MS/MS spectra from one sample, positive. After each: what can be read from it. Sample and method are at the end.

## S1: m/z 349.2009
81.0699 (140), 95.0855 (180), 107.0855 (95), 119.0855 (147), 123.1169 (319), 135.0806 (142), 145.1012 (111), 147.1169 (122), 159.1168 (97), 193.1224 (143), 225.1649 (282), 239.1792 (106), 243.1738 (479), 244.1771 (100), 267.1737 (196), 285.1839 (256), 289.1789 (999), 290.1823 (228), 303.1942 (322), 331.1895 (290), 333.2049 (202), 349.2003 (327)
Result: Ion formula C20H29O5+; adduct and structure open. Confidence 1.00. It comes off at 166 s.
Peak assignments: 81.0699 C6H9+; 95.0855 C7H11+; 107.0855 C8H11+; 119.0855 C9H11+; 123.1169 C9H15+; 135.0806 C9H11O+; 145.1012 C11H13+; 147.1169 C11H15+; 159.1168 C12H15+; 193.1224 C12H17O2+; 225.1649 C17H21+; 239.1792 C18H23+; 243.1738 C17H23O+; 267.1737 C19H23O+ loss of CH6O4; 285.1839 C19H25O2+ loss of CH2O2 + H2O; 289.1789 C18H25O3+ loss of C2H4O2; 303.1942 C19H27O3+ loss of CH2O2; 331.1895 C20H27O4+ loss of H2O; 349.2003 C20H29O5+ (precursor)

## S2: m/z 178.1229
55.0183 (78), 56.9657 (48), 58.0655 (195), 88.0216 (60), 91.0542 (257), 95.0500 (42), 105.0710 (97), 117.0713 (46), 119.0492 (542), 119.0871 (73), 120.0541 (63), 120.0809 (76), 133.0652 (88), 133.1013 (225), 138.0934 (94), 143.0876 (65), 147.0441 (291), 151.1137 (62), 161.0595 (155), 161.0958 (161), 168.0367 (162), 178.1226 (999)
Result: Ion formula C11H16NO+; adduct and structure open. Confidence 1.00. It comes off at 166 s.
Peak assignments: 55.0183 C3H3O+; 58.0655 C3H8N+; 91.0542 C7H7+ loss of C4H9NO; 95.0500 C6H7O+ loss of C5H9N; 105.0710 C8H9+ loss of C3H7NO; 119.0492 C8H7O+ loss of C3H9N; 120.0809 C8H10N+ loss of C3H6O; 133.0652 C9H9O+ loss of C2H7N; 133.1013 C10H13+ loss of CH3NO; 161.0958 C11H13O+ loss of NH3; 178.1226 C11H16NO+ (precursor)
Chance of each structure for C11H16NO [M]+: (2-formylphenyl)methyl-trimethylazanium, C[N+](C)(C)Cc1ccccc1C=O (16%); trimethyl(phenacyl)azanium, C[N+](C)(C)CC(=O)c1ccccc1 (9%); (3-formylphenyl)methyl-trimethylazanium, C[N+](C)(C)Cc1cccc(C=O)c1 (6%); other (69%)

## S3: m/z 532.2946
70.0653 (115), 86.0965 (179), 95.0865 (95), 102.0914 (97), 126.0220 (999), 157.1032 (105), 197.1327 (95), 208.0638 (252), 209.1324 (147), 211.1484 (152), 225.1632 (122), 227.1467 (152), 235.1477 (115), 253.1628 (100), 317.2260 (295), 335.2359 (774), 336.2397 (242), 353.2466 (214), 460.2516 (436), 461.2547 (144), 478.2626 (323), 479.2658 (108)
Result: Likely formula C26H45NO8S ([M+H]+, ion C26H46NO8S+). Likely class: Steroids and steroid derivatives. Confidence 0.92. It comes off at 172 s.
Peak assignments: 70.0653 C4H8N+; 86.0965 C5H12N+; 95.0865 C7H11+; 102.0914 C5H12NO+; 126.0220 C2H8NO3S+; 197.1327 C15H17+; 208.0638 C7H14NO4S+; 209.1324 C16H17+; 211.1484 C16H19+; 225.1632 C17H21+; 227.1467 C13H23OS+; 235.1477 C18H19+; 253.1628 C15H25OS+; 317.2260 C24H29+; 335.2359 C24H31O+; 353.2466 C24H33O2+; 460.2516 C26H38NO4S+ loss of H8O4; 478.2626 C26H40NO5S+ loss of 3 H2O
Chance of each structure for C26H45NO8S [M+H]+: CC(CCC(=O)NCCS(=O)(=O)O)C1CCC2C3C(O)CC4C(O)C(O)CCC4(C)C3CC(O)C12C (9%); CC(CCC(=O)NCCS(=O)(=O)O)C1CCC2(O)C3C(O)CC4CC(O)CC(O)C4(C)C3CCC12C (5%); CC(CC(O)C(=O)NCCS(=O)(=O)O)C1CC(O)C2C3C(O)CC4CC(O)CCC4(C)C3CCC12C (5%); CC(CCC(=O)NCCS(=O)(=O)O)C1CCC2C3C(O)C(O)C4CC(O)CCC4(C)C3CC(O)C12C (in silico) (3%); other (78%)

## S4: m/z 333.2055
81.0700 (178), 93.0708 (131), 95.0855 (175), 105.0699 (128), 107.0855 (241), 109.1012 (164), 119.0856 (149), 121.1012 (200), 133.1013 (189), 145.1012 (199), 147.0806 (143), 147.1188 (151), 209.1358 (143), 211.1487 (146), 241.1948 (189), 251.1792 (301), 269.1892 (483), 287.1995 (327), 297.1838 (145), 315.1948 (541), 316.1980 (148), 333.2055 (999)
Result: Likely formula C20H28O4 ([M+H]+, ion C20H29O4+). Confidence 0.94. It comes off at 176 s.
Peak assignments: 81.0700 C6H9+; 93.0708 C7H9+; 95.0855 C7H11+; 105.0699 C8H9+; 107.0855 C8H11+; 109.1012 C8H13+; 119.0856 C9H11+; 121.1012 C9H13+; 133.1013 C10H13+; 145.1012 C11H13+; 147.0806 C10H11O+; 211.1487 C16H19+; 241.1948 C18H25+ loss of C2H4O4; 251.1792 C19H23+ loss of CH6O4; 269.1892 C19H25O+ loss of CH2O2 + H2O; 287.1995 C19H27O2+ loss of CH2O2; 297.1838 C20H25O2+ loss of 2 H2O; 315.1948 C20H27O3+ loss of H2O; 333.2055 C20H29O4+ (precursor)

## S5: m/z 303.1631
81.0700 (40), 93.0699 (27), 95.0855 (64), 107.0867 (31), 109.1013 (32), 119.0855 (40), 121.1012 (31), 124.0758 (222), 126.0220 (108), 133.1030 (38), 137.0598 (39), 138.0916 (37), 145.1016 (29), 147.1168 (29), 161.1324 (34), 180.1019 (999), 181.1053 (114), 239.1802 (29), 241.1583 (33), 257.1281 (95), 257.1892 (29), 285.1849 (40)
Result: Unassigned. It comes off at 182 s.

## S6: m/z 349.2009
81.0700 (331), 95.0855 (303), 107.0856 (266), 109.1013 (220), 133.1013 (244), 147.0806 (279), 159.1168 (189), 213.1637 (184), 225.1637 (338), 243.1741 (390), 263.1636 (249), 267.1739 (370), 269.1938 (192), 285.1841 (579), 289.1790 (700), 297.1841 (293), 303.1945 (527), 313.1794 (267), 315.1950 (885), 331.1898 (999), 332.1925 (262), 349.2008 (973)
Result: Ion formula C20H29O5+; adduct and structure open. Confidence 1.00. It comes off at 187 s.
Peak assignments: 81.0700 C6H9+; 95.0855 C7H11+; 107.0856 C8H11+; 109.1013 C8H13+; 133.1013 C10H13+; 147.0806 C10H11O+; 159.1168 C12H15+; 213.1637 C16H21+; 225.1637 C17H21+; 243.1741 C17H23O+; 263.1636 C16H23O3+ loss of C4H6O2; 267.1739 C19H23O+ loss of CH6O4; 285.1841 C19H25O2+ loss of CH2O2 + H2O; 289.1790 C18H25O3+ loss of C2H4O2; 303.1945 C19H27O3+ loss of CH2O2; 313.1794 C20H25O3+ loss of 2 H2O; 331.1898 C20H27O4+ loss of H2O; 349.2008 C20H29O5+ (precursor)

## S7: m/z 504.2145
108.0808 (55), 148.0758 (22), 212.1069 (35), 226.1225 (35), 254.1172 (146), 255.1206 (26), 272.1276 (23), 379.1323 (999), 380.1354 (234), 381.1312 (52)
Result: Not annotated. It comes off at 191 s.

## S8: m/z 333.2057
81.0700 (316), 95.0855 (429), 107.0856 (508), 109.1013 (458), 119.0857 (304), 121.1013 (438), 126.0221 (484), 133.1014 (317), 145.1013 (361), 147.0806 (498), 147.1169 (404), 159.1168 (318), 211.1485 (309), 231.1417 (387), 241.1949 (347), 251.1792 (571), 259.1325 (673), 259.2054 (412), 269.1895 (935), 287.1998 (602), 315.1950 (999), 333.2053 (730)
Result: Ion formula C20H29O4+; adduct and structure open. Confidence 1.00. It comes off at 197 s.
Peak assignments: 81.0700 C6H9+; 95.0855 C7H11+; 107.0856 C8H11+; 109.1013 C8H13+; 119.0857 C9H11+; 121.1013 C9H13+; 133.1014 C10H13+; 145.1013 C11H13+; 147.0806 C10H11O+; 147.1169 C11H15+; 159.1168 C12H15+; 211.1485 C16H19+; 241.1949 C18H25+ loss of C2H4O4; 251.1792 C19H23+ loss of CH6O4; 259.1325 C16H19O3+ loss of C4H10O; 259.2054 C18H27O+ loss of C2H2O3; 269.1895 C19H25O+ loss of CH2O2 + H2O; 287.1998 C19H27O2+ loss of CH2O2; 315.1950 C20H27O3+ loss of H2O; 333.2053 C20H29O4+ (precursor)

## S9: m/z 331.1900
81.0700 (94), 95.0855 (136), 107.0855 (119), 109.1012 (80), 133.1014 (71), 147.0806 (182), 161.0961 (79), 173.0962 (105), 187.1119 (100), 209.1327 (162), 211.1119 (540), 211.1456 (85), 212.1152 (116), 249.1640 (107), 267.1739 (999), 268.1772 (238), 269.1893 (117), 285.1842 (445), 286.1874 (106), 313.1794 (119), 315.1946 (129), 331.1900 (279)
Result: Ion formula C20H27O4+; adduct and structure open. Likely class: Prenol lipids. Confidence 1.00. It comes off at 198 s.
Peak assignments: 81.0700 C6H9+; 95.0855 C7H11+; 107.0855 C8H11+; 109.1012 C8H13+; 133.1014 C10H13+; 147.0806 C10H11O+; 161.0961 C11H13O+; 173.0962 C12H13O+; 187.1119 C13H15O+; 209.1327 C16H17+; 211.1119 C15H15O+; 249.1640 C19H21+ loss of CH6O4; 267.1739 C19H23O+ loss of CH2O2 + H2O; 269.1893 C19H25O+ loss of CH2O3; 285.1842 C19H25O2+ loss of CH2O2; 313.1794 C20H25O3+ loss of H2O; 331.1900 C20H27O4+ (precursor)

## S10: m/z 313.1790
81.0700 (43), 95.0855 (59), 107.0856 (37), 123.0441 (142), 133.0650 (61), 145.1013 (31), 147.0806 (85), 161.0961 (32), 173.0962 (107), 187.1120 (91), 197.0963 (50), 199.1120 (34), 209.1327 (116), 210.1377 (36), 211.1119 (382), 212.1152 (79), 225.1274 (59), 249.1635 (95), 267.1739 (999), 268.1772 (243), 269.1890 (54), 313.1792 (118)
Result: Ion formula C20H25O3+; adduct and structure open. Confidence 1.00. It comes off at 198 s.
Peak assignments: 81.0700 C6H9+; 95.0855 C7H11+; 123.0441 C7H7O2+; 133.0650 C9H9O+; 147.0806 C10H11O+; 173.0962 C12H13O+; 187.1120 C13H15O+; 197.0963 C14H13O+; 209.1327 C16H17+; 211.1119 C15H15O+; 225.1274 C16H17O+ loss of C4H8O2; 249.1635 C19H21+ loss of CH2O2 + H2O; 267.1739 C19H23O+ loss of CH2O2; 269.1890 C19H25O+ loss of CO2; 313.1792 C20H25O3+ (precursor)

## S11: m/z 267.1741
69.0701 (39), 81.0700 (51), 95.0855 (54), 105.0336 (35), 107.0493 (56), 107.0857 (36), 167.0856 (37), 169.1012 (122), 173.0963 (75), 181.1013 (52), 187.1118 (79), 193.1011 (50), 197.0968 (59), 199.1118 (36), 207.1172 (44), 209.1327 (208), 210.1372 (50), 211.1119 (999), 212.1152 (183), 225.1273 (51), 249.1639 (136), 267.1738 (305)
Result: Ion formula C19H23O+; adduct and structure open. Confidence 0.99. It comes off at 201 s.
Peak assignments: 81.0700 C6H9+; 95.0855 C7H11+; 107.0493 C7H7O+; 169.1012 C13H13+ loss of C6H10O; 173.0963 C12H13O+ loss of C7H10; 181.1013 C14H13+ loss of C5H10O; 187.1118 C13H15O+ loss of C6H8; 193.1011 C15H13+ loss of C4H10O; 197.0968 C14H13O+ loss of C5H10; 207.1172 C16H15+ loss of C3H8O; 209.1327 C16H17+ loss of C3H6O; 211.1119 C15H15O+ loss of C4H8; 225.1273 C16H17O+ loss of C3H6; 249.1639 C19H21+ loss of H2O; 267.1738 C19H23O+ (precursor)

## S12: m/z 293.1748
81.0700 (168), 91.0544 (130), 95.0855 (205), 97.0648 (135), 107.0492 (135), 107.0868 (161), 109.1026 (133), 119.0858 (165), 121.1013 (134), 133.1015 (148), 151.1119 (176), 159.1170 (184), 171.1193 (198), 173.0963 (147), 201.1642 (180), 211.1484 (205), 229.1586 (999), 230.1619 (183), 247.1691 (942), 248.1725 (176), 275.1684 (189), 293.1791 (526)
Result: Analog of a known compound (CC(C(=O)O)=C1CCC2(C)CCC(O)C(C)C2C1=O); mass difference +26.0157, +C2H2. Likely C17H24O4, observed as [M+H]+. The link is tentative. It comes off at 203 s.
Peak assignments: 81.0700 C6H9+; 95.0855 C7H11+; 97.0648 C6H9O+; 119.0858 C9H11+; 121.1013 C9H13+; 133.1015 C10H13+; 151.1119 C10H15O+; 159.1170 C12H15+; 173.0963 C12H13O+; 201.1642 C15H21+ loss of C2H4O4; 211.1484 C16H19+ loss of CH6O4; 229.1586 C16H21O+ loss of CH2O2 + H2O; 247.1691 C16H23O2+ loss of CH2O2

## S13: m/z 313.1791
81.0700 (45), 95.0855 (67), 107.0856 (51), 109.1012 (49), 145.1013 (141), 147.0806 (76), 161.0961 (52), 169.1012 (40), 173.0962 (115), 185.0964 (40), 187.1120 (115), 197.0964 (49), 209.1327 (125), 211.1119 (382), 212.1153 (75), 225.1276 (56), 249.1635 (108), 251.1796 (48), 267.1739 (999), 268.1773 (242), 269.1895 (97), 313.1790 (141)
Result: Ion formula C20H25O3+; adduct and structure open. Confidence 1.00. It comes off at 210 s.
Peak assignments: 81.0700 C6H9+; 95.0855 C7H11+; 107.0856 C8H11+; 109.1012 C8H13+; 145.1013 C11H13+; 147.0806 C10H11O+; 161.0961 C11H13O+; 169.1012 C13H13+; 173.0962 C12H13O+; 187.1120 C13H15O+; 197.0964 C14H13O+; 209.1327 C16H17+; 211.1119 C15H15O+; 225.1276 C16H17O+ loss of C4H8O2; 249.1635 C19H21+ loss of CH2O2 + H2O; 251.1796 C19H23+ loss of CH2O3; 267.1739 C19H23O+ loss of CH2O2; 269.1895 C19H25O+ loss of CO2; 313.1790 C20H25O3+ (precursor)

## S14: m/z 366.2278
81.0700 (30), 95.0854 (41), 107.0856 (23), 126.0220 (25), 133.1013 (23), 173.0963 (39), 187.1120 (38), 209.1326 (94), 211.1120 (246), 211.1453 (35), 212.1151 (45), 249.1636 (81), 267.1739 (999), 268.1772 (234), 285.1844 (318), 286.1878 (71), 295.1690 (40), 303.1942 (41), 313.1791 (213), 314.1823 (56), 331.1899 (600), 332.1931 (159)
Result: Likely formula C20H28O5 ([M+NH4]+, ion C20H32NO5+). Likely class: Prenol lipids. Confidence 0.95. It comes off at 210 s.
Peak assignments: 95.0854 C7H11+; 249.1636 C19H21+; 267.1739 C19H23O+ loss of CH9NO4; 285.1844 C19H25O2+ loss of CH7NO3; 295.1690 C20H23O2+ loss of H9NO3; 303.1942 C19H27O3+ loss of CH5NO2; 313.1791 C20H25O3+ loss of 2 H2O + NH3; 331.1899 C20H27O4+ loss of H2O + NH3

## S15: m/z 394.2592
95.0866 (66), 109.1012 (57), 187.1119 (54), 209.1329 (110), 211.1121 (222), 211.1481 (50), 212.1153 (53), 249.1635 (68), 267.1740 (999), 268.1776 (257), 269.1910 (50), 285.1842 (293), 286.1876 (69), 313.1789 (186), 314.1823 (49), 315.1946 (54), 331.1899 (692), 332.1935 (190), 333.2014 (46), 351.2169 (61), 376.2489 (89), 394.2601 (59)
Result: Ion formula C22H36NO5+; adduct and structure open. Likely class: Prenol lipids. Confidence 0.99. It comes off at 210 s.
Peak assignments: 95.0866 C7H11+; 109.1012 C8H13+; 187.1119 C13H15O+; 209.1329 C16H17+; 211.1121 C15H15O+; 211.1481 C16H19+; 249.1635 C19H21+; 267.1740 C19H23O+; 269.1910 C19H25O+; 285.1842 C19H25O2+; 313.1789 C20H25O3+ loss of C2H11NO2; 315.1946 C20H27O3+ loss of C2H9NO2; 331.1899 C20H27O4+ loss of C2H9NO; 351.2169 C20H31O5+ loss of C2H5N; 376.2489 C22H34NO4+ loss of H2O; 394.2601 C22H36NO5+ (precursor)

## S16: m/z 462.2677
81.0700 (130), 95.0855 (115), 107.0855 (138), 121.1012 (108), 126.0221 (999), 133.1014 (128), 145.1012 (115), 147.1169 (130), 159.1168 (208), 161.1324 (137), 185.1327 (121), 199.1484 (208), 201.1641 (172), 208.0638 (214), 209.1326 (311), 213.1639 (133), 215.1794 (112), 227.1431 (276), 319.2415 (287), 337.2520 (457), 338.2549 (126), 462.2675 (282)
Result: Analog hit: (((7a,12b)-7,12-dihydroxy-24-oxocholan-24-yl)amino)ethanesulfonic acid | CC(CCC(=O)NCCS(=O)(=O)O)C1CCC2C3C(O)CC4CCCCC4(C)C3CC(O)C12C | [M+H-2H2O]+ | delta -2.0157 | -H2. Ion formula C26H40NO4S+. The scaffold is a hypothesis. It comes off at 213 s.
Peak assignments: 81.0700 C6H9+; 95.0855 C7H11+; 107.0855 C8H11+; 121.1012 C9H13+; 126.0221 C2H8NO3S+; 133.1014 C10H13+; 145.1012 C11H13+; 147.1169 C11H15+; 159.1168 C12H15+; 161.1324 C12H17+; 185.1327 C14H17+; 199.1484 C15H19+; 201.1641 C15H21+; 208.0638 C7H14NO4S+; 209.1326 C16H17+; 213.1639 C16H21+; 215.1794 C16H23+; 227.1431 C16H19O+; 319.2415 C24H31+; 337.2520 C24H33O+; 462.2675 C26H40NO4S+ (precursor)

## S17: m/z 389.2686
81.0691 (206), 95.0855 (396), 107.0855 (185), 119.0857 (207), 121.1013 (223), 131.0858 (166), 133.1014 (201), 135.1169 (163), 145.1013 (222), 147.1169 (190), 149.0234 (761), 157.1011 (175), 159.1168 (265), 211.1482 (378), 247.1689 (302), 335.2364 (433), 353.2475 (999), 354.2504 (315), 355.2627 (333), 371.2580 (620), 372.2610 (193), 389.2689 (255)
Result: Ion formula C24H37O4+; adduct and structure open. Likely class: Steroids and steroid derivatives. Confidence 1.00. It comes off at 214 s.
Peak assignments: 81.0691 C6H9+; 95.0855 C7H11+; 107.0855 C8H11+; 119.0857 C9H11+; 121.1013 C9H13+; 131.0858 C10H11+; 133.1014 C10H13+; 135.1169 C10H15+; 145.1013 C11H13+; 147.1169 C11H15+; 149.0234 C8H5O3+; 157.1011 C12H13+; 159.1168 C12H15+; 211.1482 C16H19+; 247.1689 C16H23O2+; 335.2364 C24H31O+ loss of 3 H2O; 353.2475 C24H33O2+ loss of 2 H2O; 371.2580 C24H35O3+ loss of H2O; 389.2689 C24H37O4+ (precursor)

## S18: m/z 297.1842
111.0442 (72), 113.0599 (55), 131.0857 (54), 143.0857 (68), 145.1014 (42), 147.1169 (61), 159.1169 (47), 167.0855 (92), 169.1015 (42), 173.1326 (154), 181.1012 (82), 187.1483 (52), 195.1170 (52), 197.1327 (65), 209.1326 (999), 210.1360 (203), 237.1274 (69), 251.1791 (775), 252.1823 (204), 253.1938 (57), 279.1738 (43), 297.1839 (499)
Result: Likely formula C20H24O2 ([M+H]+, ion C20H25O2+). Confidence 0.95. It comes off at 215 s.
Peak assignments: 111.0442 C6H7O2+; 113.0599 C6H9O2+; 131.0857 C10H11+; 143.0857 C11H11+; 145.1014 C11H13+; 147.1169 C11H15+; 159.1169 C12H15+; 167.0855 C13H11+; 169.1015 C13H13+; 173.1326 C13H17+; 181.1012 C14H13+; 187.1483 C14H19+; 195.1170 C15H15+; 197.1327 C15H17+; 209.1326 C16H17+ loss of C4H8O2; 237.1274 C17H17O+ loss of C3H8O; 251.1791 C19H23+ loss of CH2O2; 253.1938 C19H25+ loss of CO2; 279.1738 C20H23O+ loss of H2O; 297.1839 C20H25O2+ (precursor)
Chance of each structure for C20H24O2 [M+H]+: CC(C)c1ccc2c(c1)CCC1C3=C(CCC21C)C(=O)OC3 (44%); other (56%)

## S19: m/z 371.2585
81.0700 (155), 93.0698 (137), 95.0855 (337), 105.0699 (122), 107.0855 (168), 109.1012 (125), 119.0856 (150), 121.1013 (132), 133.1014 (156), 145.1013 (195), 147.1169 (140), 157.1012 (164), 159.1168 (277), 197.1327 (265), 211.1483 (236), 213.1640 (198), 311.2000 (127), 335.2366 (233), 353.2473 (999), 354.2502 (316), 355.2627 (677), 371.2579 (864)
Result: Ion formula C24H35O3+; adduct and structure open. Likely class: Steroids and steroid derivatives. Confidence 1.00. It comes off at 216 s.
Peak assignments: 81.0700 C6H9+; 93.0698 C7H9+; 95.0855 C7H11+; 105.0699 C8H9+; 107.0855 C8H11+; 109.1012 C8H13+; 119.0856 C9H11+; 121.1013 C9H13+; 133.1014 C10H13+; 145.1013 C11H13+; 147.1169 C11H15+; 157.1012 C12H13+; 159.1168 C12H15+; 197.1327 C15H17+; 211.1483 C16H19+; 213.1640 C16H21+; 311.2000 C21H27O2+ loss of C3H8O; 335.2366 C24H31O+ loss of 2 H2O; 353.2473 C24H33O2+ loss of H2O; 371.2579 C24H35O3+ (precursor)

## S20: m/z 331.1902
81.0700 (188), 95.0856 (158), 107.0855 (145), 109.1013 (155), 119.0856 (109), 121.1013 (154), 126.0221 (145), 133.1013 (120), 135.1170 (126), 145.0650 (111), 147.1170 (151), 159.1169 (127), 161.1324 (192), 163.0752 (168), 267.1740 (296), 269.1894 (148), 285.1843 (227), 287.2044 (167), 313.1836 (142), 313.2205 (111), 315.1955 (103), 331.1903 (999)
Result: Ion formula C20H27O4+; adduct and structure open. Confidence 1.00. It comes off at 221 s.
Peak assignments: 81.0700 C6H9+; 95.0856 C7H11+; 107.0855 C8H11+; 109.1013 C8H13+; 119.0856 C9H11+; 121.1013 C9H13+; 133.1013 C10H13+; 135.1170 C10H15+; 145.0650 C10H9O+; 147.1170 C11H15+; 159.1169 C12H15+; 161.1324 C12H17+; 163.0752 C10H11O2+; 267.1740 C19H23O+ loss of CH2O2 + H2O; 269.1894 C19H25O+ loss of CH2O3; 285.1843 C19H25O2+ loss of CH2O2; 331.1903 C20H27O4+ (precursor)

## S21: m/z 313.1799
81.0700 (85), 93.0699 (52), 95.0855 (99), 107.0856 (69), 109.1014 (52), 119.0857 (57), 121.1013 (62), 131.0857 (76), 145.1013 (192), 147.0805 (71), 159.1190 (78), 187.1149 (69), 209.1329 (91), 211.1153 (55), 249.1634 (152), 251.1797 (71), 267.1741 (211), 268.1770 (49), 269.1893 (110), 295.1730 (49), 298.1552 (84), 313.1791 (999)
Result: Ion formula C20H25O3+; adduct and structure open. Confidence 1.00. It comes off at 221 s.
Peak assignments: 81.0700 C6H9+; 93.0699 C7H9+; 95.0855 C7H11+; 107.0856 C8H11+; 109.1014 C8H13+; 119.0857 C9H11+; 121.1013 C9H13+; 131.0857 C10H11+; 145.1013 C11H13+; 147.0805 C10H11O+; 209.1329 C16H17+; 249.1634 C19H21+ loss of CH2O2 + H2O; 251.1797 C19H23+ loss of CH2O3; 267.1741 C19H23O+ loss of CH2O2; 269.1893 C19H25O+ loss of CO2; 298.1552 C19H22O3+•; 313.1791 C20H25O3+ (precursor)

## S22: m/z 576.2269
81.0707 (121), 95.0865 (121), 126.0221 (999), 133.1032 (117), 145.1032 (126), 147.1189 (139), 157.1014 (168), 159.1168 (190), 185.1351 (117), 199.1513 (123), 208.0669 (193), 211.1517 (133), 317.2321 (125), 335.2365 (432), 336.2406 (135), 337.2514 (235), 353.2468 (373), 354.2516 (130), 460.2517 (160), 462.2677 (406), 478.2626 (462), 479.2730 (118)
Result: Ion formula C26H42NO9S2+; adduct and structure open. Likely class: Steroids and steroid derivatives. Confidence 0.99. It comes off at 222 s.
Peak assignments: 81.0707 C6H9+; 95.0865 C7H11+; 126.0221 C2H8NO3S+; 157.1014 C12H13+; 159.1168 C12H15+; 185.1351 C11H21S+; 199.1513 C12H23S+; 211.1517 C13H23S+; 335.2365 C24H31O+; 337.2514 C24H33O+; 353.2468 C24H33O2+; 460.2517 C22H38NO9+; 462.2677 C22H40NO9+; 478.2626 C26H40NO5S+ loss of H2O4S; 479.2730 C26H41NO5S+•

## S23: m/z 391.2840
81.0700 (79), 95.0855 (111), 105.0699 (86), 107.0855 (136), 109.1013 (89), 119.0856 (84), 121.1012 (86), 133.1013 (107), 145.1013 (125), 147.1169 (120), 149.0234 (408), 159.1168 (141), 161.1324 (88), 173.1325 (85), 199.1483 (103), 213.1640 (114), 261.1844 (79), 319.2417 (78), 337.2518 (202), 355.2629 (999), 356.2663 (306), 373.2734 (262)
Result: Ion formula C24H39O4+; adduct and structure open. Likely class: Steroids and steroid derivatives. Confidence 1.00. It comes off at 225 s.
Peak assignments: 81.0700 C6H9+; 95.0855 C7H11+; 105.0699 C8H9+; 107.0855 C8H11+; 109.1013 C8H13+; 119.0856 C9H11+; 121.1012 C9H13+; 133.1013 C10H13+; 145.1013 C11H13+; 147.1169 C11H15+; 149.0234 C8H5O3+; 159.1168 C12H15+; 161.1324 C12H17+; 173.1325 C13H17+; 199.1483 C15H19+; 213.1640 C16H21+; 261.1844 C17H25O2+; 319.2417 C24H31+ loss of H8O4; 337.2518 C24H33O+ loss of 3 H2O; 355.2629 C24H35O2+ loss of 2 H2O; 373.2734 C24H37O3+ loss of H2O

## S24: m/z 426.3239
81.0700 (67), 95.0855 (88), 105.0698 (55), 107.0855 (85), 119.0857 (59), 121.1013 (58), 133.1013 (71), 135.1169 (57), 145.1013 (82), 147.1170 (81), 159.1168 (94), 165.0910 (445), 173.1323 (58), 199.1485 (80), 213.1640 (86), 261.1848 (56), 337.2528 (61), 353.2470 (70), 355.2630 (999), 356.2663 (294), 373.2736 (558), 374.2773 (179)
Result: Tentative: cholic acid (C24H40O5, [M+NH4]+), CC(CCC(=O)O)C1CCC2C3C(O)CC4CC(O)CCC4(C)C3CC(O)C12C, or a close isomer. Belongs to Lipids and lipid-like molecules / Steroids and steroid derivatives. It comes off at 225 s.
Peak assignments: 81.0700 C6H9+; 95.0855 C7H11+; 105.0698 C8H9+; 107.0855 C8H11+; 119.0857 C9H11+; 121.1013 C9H13+; 133.1013 C10H13+; 135.1169 C10H15+; 145.1013 C11H13+; 147.1170 C11H15+; 159.1168 C12H15+; 173.1323 C13H17+; 199.1485 C15H19+; 213.1640 C16H21+; 337.2528 C24H33O+ loss of H11NO4; 355.2630 C24H35O2+ loss of H9NO3; 373.2736 C24H37O3+ loss of 2 H2O + NH3

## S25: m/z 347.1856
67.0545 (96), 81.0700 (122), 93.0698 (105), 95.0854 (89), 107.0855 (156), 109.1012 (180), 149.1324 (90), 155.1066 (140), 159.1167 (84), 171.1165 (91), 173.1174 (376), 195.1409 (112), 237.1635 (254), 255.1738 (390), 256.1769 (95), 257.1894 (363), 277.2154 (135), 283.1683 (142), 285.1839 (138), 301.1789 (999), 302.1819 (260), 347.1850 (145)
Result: Ion formula C20H27O5+; adduct and structure open. Confidence 1.00. It comes off at 231 s.
Peak assignments: 67.0545 C5H7+; 81.0700 C6H9+; 93.0698 C7H9+; 95.0854 C7H11+; 107.0855 C8H11+; 109.1012 C8H13+; 149.1324 C11H17+; 155.1066 C9H15O2+; 159.1167 C12H15+; 171.1165 C13H15+; 173.1174 C9H17O3+; 237.1635 C18H21+; 255.1738 C18H23O+ loss of C2H4O4; 257.1894 C18H25O+ loss of C2H2O4; 283.1683 C19H23O2+ loss of CH2O2 + H2O; 285.1839 C19H25O2+ loss of CH2O3; 301.1789 C19H25O3+ loss of CH2O2; 347.1850 C20H27O5+ (precursor)

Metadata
Source: Mus musculus
Acquired on: Q-Exactive
Preparation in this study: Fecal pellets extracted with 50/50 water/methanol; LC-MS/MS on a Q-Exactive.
Run details: medium: high-fat diet; treatment: intermittent hypoxia (IHH); genotype: LDLR knockout; material: feces; setting: In chamber; time: collection 6; dose: 8 weeks; extract: 50/50 water/methanol; cage: 1; latitude and longitude as deposited: 32.84 N, 117.26 W
Title: Mouse Fecal Metabolites
